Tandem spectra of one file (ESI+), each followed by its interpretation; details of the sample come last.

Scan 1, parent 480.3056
strong (>30%): 339.2856 [C21H39O3+] 480.3081 [C23H47NO7P+ (precursor)]
medium (5-30%): 62.0595 [C2H8NO+] 340.2886 462.2961 [C23H45NO6P+ (loss of H2O)] 463.2921
weak (<5%): 63.0592 67.0555 83.0810 119.0806 123.0402 124.0099 142.0216 165.1579 198.0522 216.0645 218.0583 308.2873 308.3044 335.1541 339.1934 341.2854 341.3028 357.2229 419.2574 [C21H40O6P+ (loss of C2H7NO)] 420.2500 463.3153 464.3032
LPE 18:1, C23H46NO7P, [M+H]+; lysophosphatidylethanolamine by its class-specific fragments. tR 2.3 min.

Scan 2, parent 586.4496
strong (>30%): 586.4537 [C29H64NO10+ (precursor)]
medium (5-30%): 85.0976 89.0574 117.0911 [C6H13O2+] 569.4209 [C29H61O10+ (loss of NH3)] 570.4222
weak (<5%): 133.0858 [C6H13O3+] 134.0873 177.1133 [C8H17O4+] 221.1380 [C10H21O5+] 243.2249 328.1977 [C13H30NO8+] 415.2584 526.2762 551.2975
Composition C29H64NO10+; not identified further. Likely class: Organooxygen compounds. (p = 0.95). tR 2.5 min.

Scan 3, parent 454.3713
strong (>30%): 57.0724 71.0841 [C5H11+] 89.0589 [C4H9O2+]
medium (5-30%): 57.0126 72.0870 73.0649 [C4H9O+] 85.0653 [C5H9O+] 85.1035 133.0800
weak (<5%): 56.9987 143.0811
Ion C23H52NO7+, likely [M+NH4]+ of C23H48O7; structure open. Likely class: Organooxygen compounds. (p = 0.95). tR 2.5 min.
Possible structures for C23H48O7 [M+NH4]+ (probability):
CCCCCCCCCCCOCCOCCOCCOCCOCCOCCO (21%)
something else (79%)

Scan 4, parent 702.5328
strong (>30%): 57.0710 [C4H9+] 89.0598 [C4H9O2+]
medium (5-30%): 58.0735 69.0322 [C4H5O+] 69.0715 71.0856 [C5H11+] 73.0633 [C4H9O+] 85.1023 [C6H13+] 87.0416 97.0974 98.1015 99.1137 127.1468 [C9H19+] 131.0800 133.0849 [C6H13O3+] 177.1212 579.2811
weak (<5%): 72.0860 101.0562 110.1048 113.1332 [C8H17+] 115.0723 117.0873 134.0851 135.1151 160.0756 163.1474 179.1486 183.2062 184.2142 221.1392 [C10H21O5+] 339.1749 562.3755 563.5142 667.4030 687.5001
Ion C35H76NO12+, likely [M+NH4]+ of C35H72O12; structure open. Likely class: Organooxygen compounds. (p = 0.92). tR 2.7 min.
Possible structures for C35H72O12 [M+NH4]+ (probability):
CCCCCCCCCCCCCOCCOCCOCCOCCOCCOCCOCCOCCOCCOCCOCCO (30%)
CC(C)CCCCCCCCCCOCCOCCOCCOCCOCCOCCOCCOCCOCCOCCOCCO (8%)
something else (62%)

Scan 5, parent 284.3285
strong (>30%): 57.0692 [C4H9+] 60.0807 [C3H10N+]
medium (5-30%): 55.0503 58.0622 69.0714 71.0856 [C5H11+]
weak (<5%): 59.0749 197.2341
Ion C19H42N+, likely [M]+ of C19H42N; structure open. Likely class: Organonitrogen compounds. (p = 0.99). tR 3.0 min.
Possible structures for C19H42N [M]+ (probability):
cetrimonium, CCCCCCCCCCCCCCCC[N+](C)(C)C (17%)
something else (83%)

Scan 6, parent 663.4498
strong (>30%): 663.4554 [C42H64O4P+ (precursor)]
medium (5-30%): 607.3939 [C38H56O4P+ (loss of C4H8)] 608.3999
weak (<5%): 134.9355 193.0471 439.2071 495.2639 [C30H40O4P+] 496.2508 502.5536 551.3305 [C34H48O4P+] 552.3454 607.3278 609.4048
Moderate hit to Tris(2,4-di-tert-butylphenyl)phosphate, CC(C)(C)c1ccc(OP(=O)(Oc2ccc(C(C)(C)C)cc2C(C)(C)C)Oc2ccc(C(C)(C)C)cc2C(C)(C)C)c(C(C)(C)C)c1; C42H63O4P as [M+H]+. The formula is firmer than the structure. Class: Organic acids and derivatives > Organic phosphoric acids and derivatives. tR 3.8 min.

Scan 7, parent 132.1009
strong (>30%): 58.0649 [C3H8N+ (loss of C3H6O2)] 59.0703
medium (5-30%): 51.0233 [C4H3+ (loss of C2H11NO2)] 59.0917 60.0790 [C3H10N+ (loss of C3H4O2)] 65.0384 [C5H5+ (loss of CH9NO2)] 67.0400 73.0301 119.0656 130.0620
weak (<5%): 56.0461
Composition C6H14NO2+; not identified further. (p = 1.00). tR 4.0 min.
Possible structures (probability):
(2-hydroxy-3-oxopropyl)-trimethylazanium, C[N+](C)(C)CC(O)C=O as [M]+ (4%)
acetyloxymethyl(trimethyl)azanium, CC(=O)OC[N+](C)(C)C as [M]+ (4%)
Beta-alanine betaine, C[N+](C)(C)CCC(=O)[O-] as [M]+ (4%)
something else (88%)

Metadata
Organism: Antarctic bacteria
Instrument: Agilent QTOF
Title: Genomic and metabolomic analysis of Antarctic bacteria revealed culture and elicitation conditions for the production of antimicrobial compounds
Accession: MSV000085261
